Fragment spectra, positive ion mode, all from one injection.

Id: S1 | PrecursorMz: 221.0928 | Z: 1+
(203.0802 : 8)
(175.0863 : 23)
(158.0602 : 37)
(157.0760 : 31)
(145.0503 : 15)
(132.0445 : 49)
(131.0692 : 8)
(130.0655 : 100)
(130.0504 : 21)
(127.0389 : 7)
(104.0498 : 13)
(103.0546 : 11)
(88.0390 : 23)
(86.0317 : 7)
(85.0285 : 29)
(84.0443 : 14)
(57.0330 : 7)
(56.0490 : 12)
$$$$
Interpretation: Likely formula C11H12N2O3 ([M+H]+, ion C11H13N2O3+). Likely class: Indoles and derivatives. RT = 1.1 min.
Possible structures for C11H12N2O3 [M+H]+ (probability): Oxindolylalanine, NC(CC1C(=O)Nc2ccccc21)C(=O)O, p=0.39 | 2-amino-3-(3-hydroxyindol-3-yl)propanoic acid, NC(CC1(O)C=Nc2ccccc21)C(=O)O, p=0.05 | 2-(3-amino-2-oxo-3,4-dihydro-1H-quinolin-4-yl)acetic acid, NC1C(=O)Nc2ccccc2C1CC(=O)O, p=0.04 | NC1CC2(O)C(O)c3ccccc3N2C1=O (in silico), p=0.03 | other, p=0.49
Peak assignments: m/z 203.0802 C11H11N2O2+ (H2O lost) | m/z 175.0863 C10H11N2O+ (CH2O2 lost) | m/z 158.0602 C10H8NO+ (CH5NO2 lost) | m/z 157.0760 C10H9N2+ (CH2O2 + H2O lost) | m/z 132.0445 C8H6NO+ (C3H7NO2 lost) | m/z 130.0655 C9H8N+ (C2H5NO3 lost) | m/z 130.0504 C5H8NO3+ (C6H5N lost) | m/z 127.0389 C6H7O3+ (C5H6N2 lost) | m/z 104.0498 C7H6N+ (C4H7NO3 lost) | m/z 103.0546 C8H7+ (C3H6N2O3 lost) | m/z 88.0390 C3H6NO2+ (C8H7NO lost) | m/z 85.0285 C4H5O2+ (C7H8N2O lost) | m/z 84.0443 C4H6NO+ (C7H7NO2 lost) | m/z 57.0330 C3H5O+ (C8H8N2O2 lost) | m/z 56.0490 C3H6N+ (C8H7NO3 lost)

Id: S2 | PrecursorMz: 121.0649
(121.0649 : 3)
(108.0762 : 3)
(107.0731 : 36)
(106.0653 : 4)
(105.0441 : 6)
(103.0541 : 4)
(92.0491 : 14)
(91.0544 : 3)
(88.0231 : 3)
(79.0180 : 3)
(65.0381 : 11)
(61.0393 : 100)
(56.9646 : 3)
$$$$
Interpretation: No annotation. RT = 1.2 min

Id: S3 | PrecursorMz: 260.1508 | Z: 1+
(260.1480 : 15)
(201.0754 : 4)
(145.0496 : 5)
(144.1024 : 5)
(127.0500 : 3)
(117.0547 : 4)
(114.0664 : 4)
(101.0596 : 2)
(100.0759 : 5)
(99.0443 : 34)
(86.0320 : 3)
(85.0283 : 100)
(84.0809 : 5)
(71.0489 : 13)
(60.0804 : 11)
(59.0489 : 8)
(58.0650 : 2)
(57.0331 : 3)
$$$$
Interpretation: [M+H]+ of CAR 5:1;O, C12H21NO5 (rule-based lipid annotation). RT = 1.4 min.
Peak assignments: m/z 260.1480 precursor | m/z 145.0496 C6H9O4+ (C6H13NO lost) | m/z 144.1024 C7H14NO2+ (C5H8O3 lost) | m/z 100.0759 C5H10NO+ (C7H12O4 lost) | m/z 99.0443 C5H7O2+ (C7H15NO3 lost) | m/z 85.0283 C4H5O2+ (C8H17NO3 lost) | m/z 84.0809 C5H10N+ (C7H12O5 lost) | m/z 71.0489 C4H7O+ (C8H15NO4 lost) | m/z 60.0804 C3H10N+ | m/z 59.0489 C3H7O+

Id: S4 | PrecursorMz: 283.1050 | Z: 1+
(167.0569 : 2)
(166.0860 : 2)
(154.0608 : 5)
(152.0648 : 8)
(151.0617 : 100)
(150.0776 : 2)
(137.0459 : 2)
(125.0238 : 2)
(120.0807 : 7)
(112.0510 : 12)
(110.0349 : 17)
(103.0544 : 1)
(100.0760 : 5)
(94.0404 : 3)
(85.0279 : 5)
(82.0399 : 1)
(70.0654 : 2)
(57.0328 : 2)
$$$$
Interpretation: [M+H]+ of C11H14N4O5. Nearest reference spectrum 1-Methylinosine, Cn1cnc2c(ncn2C2OC(CO)C(O)C2O)c1=O; the fit is partial, so an isomer is as likely. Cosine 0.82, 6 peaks. RT = 1.5 min.
Peak assignments: m/z 151.0617 C6H7N4O+ (C5H8O4 lost) | m/z 112.0510 C4H6N3O+ (C7H9NO4 lost) | m/z 110.0349 C4H4N3O+ (C7H11NO4 lost) | m/z 94.0404 C4H4N3+ (C7H11NO5 lost) | m/z 82.0399 C3H4N3+ | m/z 57.0328 C3H5O+

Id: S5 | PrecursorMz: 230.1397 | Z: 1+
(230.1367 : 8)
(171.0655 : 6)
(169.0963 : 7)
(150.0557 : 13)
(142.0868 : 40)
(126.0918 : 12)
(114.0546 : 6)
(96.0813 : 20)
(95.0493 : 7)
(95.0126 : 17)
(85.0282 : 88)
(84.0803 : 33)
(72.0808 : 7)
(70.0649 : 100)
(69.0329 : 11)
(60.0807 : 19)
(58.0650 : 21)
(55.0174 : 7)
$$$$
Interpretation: Level 3: CAR 4:1 | C11H19NO4 | [M+H]+. RT = 1.5 min.
Peak assignments: m/z 230.1367 precursor | m/z 171.0655 C8H11O4+ (C3H9N lost) | m/z 150.0557 C8H8NO2+ (C3H12O2 lost) | m/z 142.0868 C7H12NO2+ (C4H8O2 lost) | m/z 126.0918 C7H12NO+ (C4H8O3 lost) | m/z 114.0546 C5H8NO2+ (C6H12O2 lost) | m/z 96.0813 C6H10N+ (C5H10O4 lost) | m/z 95.0493 C6H7O+ (C5H13NO3 lost) | m/z 95.0126 C5H3O2+ (C6H17NO2 lost) | m/z 85.0282 C4H5O2+ (C7H15NO2 lost) | m/z 84.0803 C5H10N+ (C6H10O4 lost) | m/z 72.0808 C4H10N+ (C7H10O4 lost) | m/z 70.0649 C4H8N+ (C7H12O4 lost) | m/z 69.0329 C4H5O+ (C7H15NO3 lost) | m/z 60.0807 C3H10N+ (C8H10O4 lost) | m/z 58.0650 C3H8N+ (C8H12O4 lost) | m/z 55.0174 C3H3O+ (C8H17NO3 lost)

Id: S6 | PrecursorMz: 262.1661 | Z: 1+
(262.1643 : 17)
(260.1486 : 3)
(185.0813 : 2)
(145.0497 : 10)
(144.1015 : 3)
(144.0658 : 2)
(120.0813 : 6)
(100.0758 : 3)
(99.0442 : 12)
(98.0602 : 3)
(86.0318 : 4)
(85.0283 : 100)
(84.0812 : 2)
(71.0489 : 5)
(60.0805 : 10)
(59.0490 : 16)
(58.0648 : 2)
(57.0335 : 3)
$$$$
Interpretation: Level 3: CAR 5:0;O | C12H23NO5 | [M+H]+. Only the carbons, unsaturation and extra oxygens of the chain are known. RT = 1.5 min.
Peak assignments: m/z 262.1643 precursor | m/z 145.0497 C6H9O4+ (C6H15NO lost) | m/z 120.0813 C8H10N+ (C4H14O5 lost) | m/z 99.0442 C5H7O2+ (C7H17NO3 lost) | m/z 85.0283 C4H5O2+ (C8H19NO3 lost) | m/z 71.0489 C4H7O+ (C8H17NO4 lost) | m/z 60.0805 C3H10N+ | m/z 59.0490 C3H7O+

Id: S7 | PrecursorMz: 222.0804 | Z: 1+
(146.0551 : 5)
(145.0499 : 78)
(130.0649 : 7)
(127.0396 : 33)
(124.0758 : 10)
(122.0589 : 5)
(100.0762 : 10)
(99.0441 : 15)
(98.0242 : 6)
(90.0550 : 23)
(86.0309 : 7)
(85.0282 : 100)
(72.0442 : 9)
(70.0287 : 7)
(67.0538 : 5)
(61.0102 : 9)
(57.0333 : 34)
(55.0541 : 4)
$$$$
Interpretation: Formula only (level 4): C8H15NO4S, [M+H]+. RT = 1.5 min.
Peak assignments: m/z 145.0499 C6H9O4+ (C2H7NS lost) | m/z 127.0396 C6H7O3+ (C2H9NOS lost) | m/z 124.0758 C7H10NO+ (CH6O3S lost) | m/z 122.0589 C7H8NO+ (CH8O3S lost) | m/z 100.0762 C5H10NO+ (C3H6O3S lost) | m/z 99.0441 C5H7O2+ (C3H9NO2S lost) | m/z 98.0242 C4H4NO2+ (C4H12O2S lost) | m/z 90.0550 C3H8NO2+ (C5H8O2S lost) | m/z 85.0282 C4H5O2+ (C4H11NO2S lost) | m/z 72.0442 C3H6NO+ (C5H10O3S lost) | m/z 70.0287 C3H4NO+ (C5H12O3S lost) | m/z 67.0538 C5H7+ (C3H9NO4S lost) | m/z 61.0102 C2H5S+ (C6H11NO4 lost) | m/z 57.0333 C3H5O+ (C5H11NO3S lost) | m/z 55.0541 C4H7+ (C4H9NO4S lost)

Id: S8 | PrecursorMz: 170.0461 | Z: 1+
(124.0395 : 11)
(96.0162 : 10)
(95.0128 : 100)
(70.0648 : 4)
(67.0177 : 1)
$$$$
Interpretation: C7H7NO4, seen as [M+H]+; assigned to N-(2-furoyl)glycine, O=C(O)CNC(=O)c1ccco1. Likely class: Carboxylic acids and derivatives. RT = 1.6 min.
Possible structures for C7H7NO4 [M+H]+ (probability): N-(2-furoyl)glycine, O=C(O)CNC(=O)c1ccco1, p=0.92 | other, p=0.08
Peak assignments: m/z 124.0395 C6H6NO2+ (CH2O2 lost) | m/z 95.0128 C5H3O2+ from *C(=O)c1ccco1 | m/z 70.0648 C4H8N+ (C3O4 lost)

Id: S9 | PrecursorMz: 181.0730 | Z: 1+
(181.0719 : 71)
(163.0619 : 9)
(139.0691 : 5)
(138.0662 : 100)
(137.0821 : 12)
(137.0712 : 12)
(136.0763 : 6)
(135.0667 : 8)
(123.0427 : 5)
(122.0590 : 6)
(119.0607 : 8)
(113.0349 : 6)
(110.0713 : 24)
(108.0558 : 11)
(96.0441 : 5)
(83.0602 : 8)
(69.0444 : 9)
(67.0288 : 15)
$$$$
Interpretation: C7H8N4O2, [M+H]+: Theobromine or an isomer (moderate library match). Cn1cnc2c1c(=O)[nH]c(=O)n2C. Compound class: Organoheterocyclic compounds / Imidazopyrimidines. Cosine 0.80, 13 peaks. RT = 1.6 min.
Peak assignments: m/z 181.0719 precursor | m/z 163.0619 C7H7N4O+ (H2O lost) | m/z 138.0662 C6H8N3O+ (HNCO lost) | m/z 137.0821 C6H9N4+ (CO2 lost) | m/z 135.0667 C6H7N4+ (CH2O2 lost) | m/z 113.0349 C4H5N2O2+ (C3H4N2 lost) | m/z 110.0713 C5H8N3+ (C2HNO2 lost) | m/z 108.0558 C5H6N3+ (C2H3NO2 lost) | m/z 83.0602 C4H7N2+ (C3H2N2O2 lost) | m/z 69.0444 C3H5N2+ (C4H4N2O2 lost) | m/z 67.0288 C3H3N2+ (C4H6N2O2 lost)

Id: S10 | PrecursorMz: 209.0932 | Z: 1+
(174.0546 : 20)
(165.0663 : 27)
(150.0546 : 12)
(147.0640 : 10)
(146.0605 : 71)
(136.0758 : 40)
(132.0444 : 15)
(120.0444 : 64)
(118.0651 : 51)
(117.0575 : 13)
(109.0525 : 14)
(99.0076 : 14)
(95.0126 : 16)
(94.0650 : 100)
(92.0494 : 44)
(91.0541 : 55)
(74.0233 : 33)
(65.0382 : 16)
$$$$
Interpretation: Tentative: Kynurenine (C10H12N2O3, [M+H]+), Nc1ccccc1C(=O)CC(N)C(=O)O, or a close isomer. Class: Organooxygen compounds. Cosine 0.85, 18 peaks. RT = 1.6 min.
Peak assignments: m/z 174.0546 C10H8NO2+ (H2O + NH3 lost) | m/z 150.0546 C8H8NO2+ (C2H5NO lost) | m/z 146.0605 C9H8NO+ (CH5NO2 lost) | m/z 136.0758 C8H10NO+ (C2H3NO2 lost) | m/z 132.0444 C8H6NO+ (C2H7NO2 lost) | m/z 120.0444 C7H6NO+ (C3H7NO2 lost) | m/z 118.0651 C8H8N+ (C2H5NO3 lost) | m/z 99.0076 C4H3O3+ (C6H10N2 lost) | m/z 94.0650 C6H8N+ (C4H5NO3 lost) | m/z 92.0494 C6H6N+ (C4H7NO3 lost) | m/z 91.0541 C7H7+ (C3H6N2O3 lost) | m/z 74.0233 C2H4NO2+ (C8H9NO lost) | m/z 65.0382 C5H5+ (C5H8N2O3 lost)

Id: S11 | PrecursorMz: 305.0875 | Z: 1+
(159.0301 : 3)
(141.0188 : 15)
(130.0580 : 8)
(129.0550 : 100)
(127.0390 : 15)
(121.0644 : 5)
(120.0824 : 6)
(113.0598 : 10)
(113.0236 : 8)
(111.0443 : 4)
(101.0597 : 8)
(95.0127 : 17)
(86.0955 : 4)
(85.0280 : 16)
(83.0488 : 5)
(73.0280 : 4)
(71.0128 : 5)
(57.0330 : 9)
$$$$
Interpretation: Likely formula C12H16O9 ([M+H]+, ion C12H17O9+). Likely class: Organooxygen compounds. RT = 1.6 min.
Possible structures for C12H16O9 [M+H]+ (probability): CC1=C(OC2OC(C(=O)O)C(O)C(O)C2O)C(=O)C(C)O1 (in silico), p=0.16 | other, p=0.84
Peak assignments: m/z 141.0188 C6H5O4+ (C6H12O5 lost) | m/z 129.0550 C6H9O3+ (C6H8O6 lost) | m/z 127.0390 C6H7O3+ (C6H10O6 lost) | m/z 121.0644 C8H9O+ (C4H8O8 lost) | m/z 113.0598 C6H9O2+ (C6H8O7 lost) | m/z 113.0236 C5H5O3+ (C7H12O6 lost) | m/z 101.0597 C5H9O2+ | m/z 95.0127 C5H3O2+ | m/z 85.0280 C4H5O2+ | m/z 83.0488 C5H7O+ | m/z 73.0280 C3H5O2+ | m/z 71.0128 C3H3O2+ | m/z 57.0330 C3H5O+

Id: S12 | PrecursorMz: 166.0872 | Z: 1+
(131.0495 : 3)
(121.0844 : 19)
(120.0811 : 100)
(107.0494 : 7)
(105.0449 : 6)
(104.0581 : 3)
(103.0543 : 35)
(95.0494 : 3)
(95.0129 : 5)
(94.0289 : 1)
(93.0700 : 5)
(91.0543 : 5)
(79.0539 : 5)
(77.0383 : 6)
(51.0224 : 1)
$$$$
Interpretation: Level 2: Phenylalanine | C9H11NO2 | [M+H]+ | NC(Cc1ccccc1)C(=O)O. Class: Carboxylic acids and derivatives. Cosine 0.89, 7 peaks. RT = 1.7 min.
Peak assignments: m/z 120.0811 C8H10N+ phenylalanine immonium | m/z 107.0494 C7H7O+ (C2H5NO lost) | m/z 103.0543 C8H7+ (CH5NO2 lost) | m/z 93.0700 C7H9+ from *Cc1ccccc1 | m/z 91.0543 C7H7+ benzyl/tropylium | m/z 79.0539 C6H7+ from *c1ccccc1 | m/z 77.0383 C6H5+ phenyl

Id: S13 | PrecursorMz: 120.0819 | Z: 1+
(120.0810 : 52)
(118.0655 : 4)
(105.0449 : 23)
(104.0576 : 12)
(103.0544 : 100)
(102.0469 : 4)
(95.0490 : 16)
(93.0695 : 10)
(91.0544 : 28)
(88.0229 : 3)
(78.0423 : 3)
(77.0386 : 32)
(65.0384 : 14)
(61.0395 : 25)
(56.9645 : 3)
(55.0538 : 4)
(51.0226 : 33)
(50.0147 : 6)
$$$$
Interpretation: Ion formula C8H10N+; adduct and structure open. RT = 1.7 min.
Peak assignments: m/z 120.0810 precursor | m/z 103.0544 C8H7+ (NH3 lost) | m/z 93.0695 C7H9+ (HCN lost) | m/z 91.0544 C7H7+ (CH3N lost) | m/z 77.0386 C6H5+ (C2H5N lost) | m/z 65.0384 C5H5+ (C3H5N lost) | m/z 55.0538 C4H7+ (C4H3N lost) | m/z 51.0226 C4H3+ (C4H7N lost)

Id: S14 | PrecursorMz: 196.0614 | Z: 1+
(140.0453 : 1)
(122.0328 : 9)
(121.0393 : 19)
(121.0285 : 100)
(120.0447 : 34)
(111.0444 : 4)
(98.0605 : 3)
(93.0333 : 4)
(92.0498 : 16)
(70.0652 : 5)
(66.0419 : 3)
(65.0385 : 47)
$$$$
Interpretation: Likely formula C9H9NO4 ([M+H]+, ion C9H10NO4+). Likely class: Benzene and substituted derivatives. RT = 1.9 min.
Possible structures for C9H9NO4 [M+H]+ (probability): Salicyluric acid, O=C(O)CNC(=O)c1ccccc1O, p=0.09 | 4-Hydroxyhippuric acid, O=C(O)CNC(=O)c1ccc(O)cc1, p=0.05 | m-Hydroxyhippuric acid, O=C(O)CNC(=O)c1cccc(O)c1, p=0.04 | other, p=0.82
Peak assignments: m/z 121.0285 C7H5O2+ (C2H5NO2 lost) | m/z 120.0447 C7H6NO+ (C2H4O3 lost) | m/z 111.0444 C6H7O2+ (C3H3NO2 lost) | m/z 93.0333 C6H5O+ (C3H5NO3 lost) | m/z 92.0498 C6H6N+ (C3H4O4 lost) | m/z 65.0385 C5H5+ (C4H5NO4 lost)

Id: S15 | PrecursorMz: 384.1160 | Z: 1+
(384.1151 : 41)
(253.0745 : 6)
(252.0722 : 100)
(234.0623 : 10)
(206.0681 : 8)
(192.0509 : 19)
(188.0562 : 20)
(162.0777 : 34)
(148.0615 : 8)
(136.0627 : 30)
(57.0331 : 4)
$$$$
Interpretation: Neutral formula C14H17N5O8 ([M+H]+); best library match S-N6-succinyladenosine, SMILES O=C(O)CC(Nc1ncnc2c1ncn2C1OC(CO)C(O)C1O)C(=O)O. Compound class: Purine nucleosides. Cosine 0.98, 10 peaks. RT = 2.0 min.
Peak assignments: m/z 384.1151 precursor | m/z 136.0627 C5H6N5+ protonated adenine | m/z 57.0331 C3H5O+

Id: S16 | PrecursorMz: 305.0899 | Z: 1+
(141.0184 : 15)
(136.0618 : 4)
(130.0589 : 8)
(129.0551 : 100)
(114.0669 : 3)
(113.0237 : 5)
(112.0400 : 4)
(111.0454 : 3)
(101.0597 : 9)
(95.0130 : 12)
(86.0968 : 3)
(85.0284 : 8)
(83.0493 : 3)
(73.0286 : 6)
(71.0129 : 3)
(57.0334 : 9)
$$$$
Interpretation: Likely formula C12H16O9 ([M+H]+, ion C12H17O9+). Likely class: Organooxygen compounds. RT = 2.0 min.
Possible structures for C12H16O9 [M+H]+ (probability): CC1=C(OC2OC(C(=O)O)C(O)C(O)C2O)C(=O)C(C)O1 (in silico), p=0.16 | other, p=0.84
Peak assignments: m/z 141.0184 C6H5O4+ (C6H12O5 lost) | m/z 129.0551 C6H9O3+ (C6H8O6 lost) | m/z 113.0237 C5H5O3+ (C7H12O6 lost) | m/z 101.0597 C5H9O2+ | m/z 95.0130 C5H3O2+ | m/z 85.0284 C4H5O2+ | m/z 73.0286 C3H5O2+ | m/z 57.0334 C3H5O+

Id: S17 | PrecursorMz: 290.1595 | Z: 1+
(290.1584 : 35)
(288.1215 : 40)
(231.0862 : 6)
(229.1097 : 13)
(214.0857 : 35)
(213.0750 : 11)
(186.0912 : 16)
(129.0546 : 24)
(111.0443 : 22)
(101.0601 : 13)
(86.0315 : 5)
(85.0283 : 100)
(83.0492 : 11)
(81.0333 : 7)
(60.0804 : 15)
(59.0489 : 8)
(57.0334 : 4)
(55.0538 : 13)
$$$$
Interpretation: CAR 6:1;O2, C13H23NO6, [M+H]+; acylcarnitine by its class-specific fragments. RT = 2.1 min.
Peak assignments: m/z 290.1584 precursor | m/z 231.0862 C10H15O6+ (C3H9N lost) | m/z 213.0750 C10H13O5+ (C3H11NO lost) | m/z 186.0912 C12H12NO+ (CH12O5 lost) | m/z 129.0546 C6H9O3+ (C7H15NO3 lost) | m/z 111.0443 C6H7O2+ (C7H17NO4 lost) | m/z 101.0601 C5H9O2+ (C8H15NO4 lost) | m/z 85.0283 C4H5O2+ | m/z 83.0492 C5H7O+ | m/z 81.0333 C5H5O+ | m/z 60.0804 C3H10N+ | m/z 59.0489 C3H7O+ | m/z 57.0334 C3H5O+ | m/z 55.0538 C4H7+

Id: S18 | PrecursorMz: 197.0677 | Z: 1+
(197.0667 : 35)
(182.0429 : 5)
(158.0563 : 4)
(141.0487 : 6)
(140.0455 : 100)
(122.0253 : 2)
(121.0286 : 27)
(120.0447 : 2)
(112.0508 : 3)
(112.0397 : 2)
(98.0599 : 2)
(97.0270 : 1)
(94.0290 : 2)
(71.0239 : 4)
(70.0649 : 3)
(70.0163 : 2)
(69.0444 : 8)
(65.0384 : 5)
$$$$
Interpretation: Level 3: C7H8N4O3 | [M+H]+ | 1,7-dimethyluric acid or isomer | Cn1c(=O)[nH]c2[nH]c(=O)n(C)c2c1=O. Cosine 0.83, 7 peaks. RT = 2.2 min.
Peak assignments: m/z 197.0667 precursor | m/z 158.0563 C5H8N3O3+ (C2HN lost) | m/z 140.0455 C5H6N3O2+ (C2H3NO lost) | m/z 112.0508 C4H6N3O+ (C3H3NO2 lost) | m/z 71.0239 C2H3N2O+ (C5H6N2O2 lost) | m/z 69.0444 C3H5N2+ (C4H4N2O3 lost)

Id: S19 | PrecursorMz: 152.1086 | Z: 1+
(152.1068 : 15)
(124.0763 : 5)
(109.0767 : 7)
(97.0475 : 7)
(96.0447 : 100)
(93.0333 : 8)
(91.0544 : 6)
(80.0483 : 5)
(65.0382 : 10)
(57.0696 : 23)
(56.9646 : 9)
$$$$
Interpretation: Ion formula C9H14NO+; adduct and structure open. RT = 2.3 min.
Peak assignments: m/z 152.1068 precursor | m/z 124.0763 C7H10NO+ (C2H4 lost) | m/z 96.0447 C5H6NO+ (C4H8 lost) | m/z 93.0333 C6H5O+ (C3H9N lost) | m/z 91.0544 C7H7+ (C2H7NO lost) | m/z 80.0483 C5H6N+ (C4H8O lost) | m/z 65.0382 C5H5+ (C4H9NO lost) | m/z 57.0696 C4H9+ (C5H5NO lost)

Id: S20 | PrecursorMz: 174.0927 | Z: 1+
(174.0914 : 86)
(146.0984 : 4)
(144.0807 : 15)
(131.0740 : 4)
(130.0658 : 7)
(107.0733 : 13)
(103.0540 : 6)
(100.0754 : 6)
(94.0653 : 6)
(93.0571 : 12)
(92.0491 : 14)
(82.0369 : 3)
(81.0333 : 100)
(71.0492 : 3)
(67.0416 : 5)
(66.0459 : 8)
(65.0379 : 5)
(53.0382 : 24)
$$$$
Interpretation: Ion formula C11H12NO+; adduct and structure open. RT = 2.3 min.
Peak assignments: m/z 174.0914 precursor | m/z 144.0807 C10H10N+ (CH2O lost) | m/z 130.0658 C9H8N+ (C2H4O lost) | m/z 103.0540 C8H7+ (C3H5NO lost) | m/z 94.0653 C6H8N+ (C5H4O lost) | m/z 92.0491 C6H6N+ (C5H6O lost) | m/z 81.0333 C5H5O+ (C6H7N lost) | m/z 65.0379 C5H5+ (C6H7NO lost) | m/z 53.0382 C4H5+ (C7H7NO lost)

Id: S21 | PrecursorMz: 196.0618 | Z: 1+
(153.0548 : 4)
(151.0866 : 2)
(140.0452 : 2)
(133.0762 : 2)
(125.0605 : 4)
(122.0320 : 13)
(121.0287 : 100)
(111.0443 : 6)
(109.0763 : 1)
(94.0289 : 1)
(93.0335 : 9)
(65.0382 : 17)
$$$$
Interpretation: Ion formula C9H10NO4+; adduct and structure open. RT = 2.4 min.
Peak assignments: m/z 153.0548 C8H9O3+ (HNCO lost) | m/z 121.0287 C7H5O2+ (C2H5NO2 lost) | m/z 111.0443 C6H7O2+ (C3H3NO2 lost) | m/z 93.0335 C6H5O+ (C3H5NO3 lost) | m/z 65.0382 C5H5+ (C4H5NO4 lost)

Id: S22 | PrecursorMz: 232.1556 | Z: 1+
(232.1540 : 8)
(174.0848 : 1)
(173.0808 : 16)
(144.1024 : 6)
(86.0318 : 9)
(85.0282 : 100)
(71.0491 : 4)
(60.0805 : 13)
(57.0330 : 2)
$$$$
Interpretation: Lipid CAR 4:0 (C11H21NO4, [M+H]+), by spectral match. (acylcarnitine). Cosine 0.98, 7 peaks. RT = 2.4 min.
Peak assignments: m/z 232.1540 precursor | m/z 173.0808 C8H13O4+ (C3H9N lost) | m/z 144.1024 C7H14NO2+ (C4H8O2 lost) | m/z 85.0282 C4H5O2+ (C7H17NO2 lost) | m/z 71.0491 C4H7O+ (C7H15NO3 lost) | m/z 60.0805 C3H10N+ (C8H12O4 lost)

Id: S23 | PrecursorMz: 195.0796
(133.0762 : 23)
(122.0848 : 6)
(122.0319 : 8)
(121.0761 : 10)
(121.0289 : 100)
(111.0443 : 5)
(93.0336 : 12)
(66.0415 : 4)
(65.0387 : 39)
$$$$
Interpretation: No annotation. RT = 2.7 min

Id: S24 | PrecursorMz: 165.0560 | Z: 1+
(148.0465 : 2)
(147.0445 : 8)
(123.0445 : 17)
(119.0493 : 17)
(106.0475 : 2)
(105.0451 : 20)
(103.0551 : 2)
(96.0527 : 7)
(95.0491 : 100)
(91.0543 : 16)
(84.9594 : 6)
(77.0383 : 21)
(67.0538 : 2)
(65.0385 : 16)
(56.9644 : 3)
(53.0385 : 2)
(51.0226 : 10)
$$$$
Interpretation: Ion formula C9H9O3+; adduct and structure open. RT = 2.9 min.
Peak assignments: m/z 147.0445 C9H7O2+ (H2O lost) | m/z 123.0445 C7H7O2+ (C2H2O lost) | m/z 119.0493 C8H7O+ (CH2O2 lost) | m/z 95.0491 C6H7O+ (C3H2O2 lost) | m/z 91.0543 C7H7+ (C2H2O3 lost) | m/z 77.0383 C6H5+ (C3H4O3 lost) | m/z 65.0385 C5H5+ (C4H4O3 lost) | m/z 51.0226 C4H3+ (C5H6O3 lost)

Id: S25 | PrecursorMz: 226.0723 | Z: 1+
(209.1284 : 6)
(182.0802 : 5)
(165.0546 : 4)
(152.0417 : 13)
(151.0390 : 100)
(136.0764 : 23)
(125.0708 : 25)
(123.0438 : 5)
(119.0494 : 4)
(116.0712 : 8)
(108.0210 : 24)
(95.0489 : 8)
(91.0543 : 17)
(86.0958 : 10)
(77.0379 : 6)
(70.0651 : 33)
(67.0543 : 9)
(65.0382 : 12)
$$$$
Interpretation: Likely formula C10H11NO5 ([M+H]+, ion C10H12NO5+). Likely class: Carboxylic acids and derivatives. RT = 2.9 min.
Possible structures for C10H11NO5 [M+H]+ (probability): 3-Methoxy-4-hydroxyhippuric acid, COc1cc(C(=O)NCC(=O)O)ccc1O, p=0.18 | other, p=0.82
Peak assignments: m/z 182.0802 C9H12NO3+ (CO2 lost) | m/z 165.0546 C9H9O3+ (CH3NO2 lost) | m/z 151.0390 C8H7O3+ (C2H5NO2 lost) | m/z 136.0764 C8H10NO+ (C2H2O4 lost) | m/z 123.0438 C7H7O2+ (C3H5NO3 lost) | m/z 119.0494 C8H7O+ (C2H5NO4 lost) | m/z 95.0489 C6H7O+ (C4H5NO4 lost) | m/z 91.0543 C7H7+ (C3H5NO5 lost) | m/z 77.0379 C6H5+ (C4H7NO5 lost) | m/z 70.0651 C4H8N+ (C6H4O5 lost) | m/z 67.0543 C5H7+ (C5H5NO5 lost) | m/z 65.0382 C5H5+ (C5H7NO5 lost)

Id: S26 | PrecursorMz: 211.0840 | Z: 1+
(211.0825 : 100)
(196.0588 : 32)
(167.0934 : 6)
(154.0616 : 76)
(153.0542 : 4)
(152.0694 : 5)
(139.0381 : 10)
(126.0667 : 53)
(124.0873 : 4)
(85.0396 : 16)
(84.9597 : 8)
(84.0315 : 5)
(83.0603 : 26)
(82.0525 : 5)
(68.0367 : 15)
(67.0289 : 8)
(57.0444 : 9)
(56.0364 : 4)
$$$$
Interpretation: Putatively 1,3,7-trimethyluric acid (C8H10N4O3, [M+H]+): n1(C)c(=O)n(C)c(=O)c2c1[nH]c(=O)n2C. RT = 3.0 min.
Peak assignments: m/z 211.0825 precursor | m/z 167.0934 C7H11N4O+ (CO2 lost) | m/z 154.0616 C6H8N3O2+ (C2H3NO lost) | m/z 126.0667 C5H8N3O+ (C3H3NO2 lost) | m/z 124.0873 C6H10N3+ (C2HNO3 lost) | m/z 85.0396 C3H5N2O+ (C5H6N2O2 lost) | m/z 83.0603 C4H7N2+ (C4H4N2O3 lost) | m/z 57.0444 C2H5N2+ (C6H6N2O3 lost)

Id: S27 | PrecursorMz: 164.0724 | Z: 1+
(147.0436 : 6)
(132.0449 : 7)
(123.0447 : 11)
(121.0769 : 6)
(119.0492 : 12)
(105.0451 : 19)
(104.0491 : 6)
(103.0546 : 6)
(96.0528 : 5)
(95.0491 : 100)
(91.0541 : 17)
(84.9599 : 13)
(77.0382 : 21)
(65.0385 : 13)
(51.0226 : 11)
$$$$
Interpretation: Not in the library, but it fragments like 4-(Aminomethyl)benzoic acid (NCc1ccc(C(=O)O)cc1) offset by +12.0000 = +C. Formula C9H9NO2, [M+H]+. Treat the relationship as a lead only. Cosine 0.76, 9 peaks. RT = 3.0 min.
Peak assignments: m/z 147.0436 C9H7O2+ (NH3 lost) | m/z 119.0492 C8H7O+ (CH3NO lost) | m/z 103.0546 C8H7+ (CH3NO2 lost) | m/z 95.0491 C6H7O+ (C3H3NO lost) | m/z 91.0541 C7H7+ (C2H3NO2 lost) | m/z 77.0382 C6H5+ (C3H5NO2 lost) | m/z 65.0385 C5H5+ (C4H5NO2 lost) | m/z 51.0226 C4H3+ (C5H7NO2 lost)

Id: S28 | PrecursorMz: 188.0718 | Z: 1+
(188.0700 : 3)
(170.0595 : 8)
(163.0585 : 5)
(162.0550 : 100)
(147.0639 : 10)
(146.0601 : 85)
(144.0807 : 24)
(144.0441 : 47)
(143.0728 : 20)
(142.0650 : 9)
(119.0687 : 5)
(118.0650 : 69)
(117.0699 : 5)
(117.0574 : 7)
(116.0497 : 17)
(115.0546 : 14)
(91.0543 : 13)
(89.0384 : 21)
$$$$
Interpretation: Ion formula C11H10NO2+; adduct and structure open. RT = 3.1 min.
Peak assignments: m/z 188.0700 precursor | m/z 170.0595 C11H8NO+ (H2O lost) | m/z 162.0550 C9H8NO2+ (C2H2 lost) | m/z 146.0601 C9H8NO+ (C2H2O lost) | m/z 144.0807 C10H10N+ (CO2 lost) | m/z 144.0441 C9H6NO+ (C2H4O lost) | m/z 142.0650 C10H8N+ (CH2O2 lost) | m/z 118.0650 C8H8N+ (C3H2O2 lost) | m/z 117.0699 C9H9+ (C2HNO2 lost) | m/z 116.0497 C8H6N+ (C3H4O2 lost) | m/z 115.0546 C9H7+ (C2H3NO2 lost) | m/z 91.0543 C7H7+ (C4H3NO2 lost) | m/z 89.0384 C7H5+ (C4H5NO2 lost)

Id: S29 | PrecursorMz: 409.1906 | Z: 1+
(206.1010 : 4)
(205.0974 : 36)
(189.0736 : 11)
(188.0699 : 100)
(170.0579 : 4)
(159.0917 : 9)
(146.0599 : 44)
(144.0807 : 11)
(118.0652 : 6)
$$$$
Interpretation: Ion formula C22H25N4O4+; adduct and structure open. RT = 3.1 min.
Possible structures for C11H12N2O2 [2M+H]+ (probability): Tryptophan, NC(Cc1c[nH]c2ccccc12)C(=O)O, p=0.30 | other, p=0.70
Peak assignments: m/z 205.0974 C11H13N2O2+ | m/z 188.0699 C11H10NO2+ | m/z 159.0917 C10H11N2+ | m/z 146.0599 C9H8NO+ | m/z 144.0807 C10H10N+ | m/z 118.0652 C8H8N+

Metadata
Species: Homo sapiens
Acquired on: impact II
Sample: method: reversed-phase, positive mode; material: urine; dose: High concentration
Study: MetaboLights MTBLS1572 - GNPS Comparison of Full-Scan, Data-Dependent, and Data-Independent Acquisition Modes in Liquid Chromatography-Mass Spectrometry Based Untargeted Metabolomics.
Tags: GNPS Metabolomics MetaboLights
Accession: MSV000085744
